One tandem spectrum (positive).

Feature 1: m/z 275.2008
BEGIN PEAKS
- 69.0699; 6 C5H9+
- 81.0700; 5 C6H9+
- 83.0492; 4 C5H7O+
- 93.0699; 8 C7H9+
- 95.0490; 4 C6H7O+
- 95.0857; 6 C7H11+
- 105.0701; 9 C8H9+
- 107.0859; 7 C8H11+
- 109.1012; 4 C8H13+
- 111.0805; 5 C7H11O+
- 111.1169; 19 C8H15+
- 119.0857; 14 C9H11+
- 121.1012; 9
- 123.0805; 5 C8H11O+
- 129.1276; 48 C8H17O+
- 131.0858; 12 C10H11+
- 133.1013; 15 C10H13+
- 135.0809; 5 C9H11O+
- 135.1167; 5 C10H15+
- 143.0858; 3 C11H11+
- 145.1016; 12 C11H13+
- 147.1170; 9 C11H15+
- 149.0962; 5 C10H13O+
- 157.1015; 5 C12H13+
- 159.1172; 12 C12H15+
- 163.1117; 4 C11H15O+
- 171.1170; 6 C13H15+
- 173.1328; 18 C13H17+
- 187.1481; 10 C14H19+
- 199.1488; 5 C15H19+
- 201.1277; 6 C14H17O+
- 213.1645; 4 C16H21+
- 217.1593; 3 C15H21O+
- 257.1898; 15 C18H25O+
- 272.9086; 4
- 275.2009; 100 precursor
END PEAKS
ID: Ion formula C18H27O2+; adduct and structure open. RT = 18.6 min

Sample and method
Source given for the study: environmental samples
Study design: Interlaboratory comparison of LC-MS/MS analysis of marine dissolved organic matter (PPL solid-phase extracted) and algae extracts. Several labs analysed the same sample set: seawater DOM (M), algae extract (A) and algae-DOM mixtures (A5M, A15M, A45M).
Material: algae extract
Method: laboratory 24
Extract: PPL solid-phase extraction
Study: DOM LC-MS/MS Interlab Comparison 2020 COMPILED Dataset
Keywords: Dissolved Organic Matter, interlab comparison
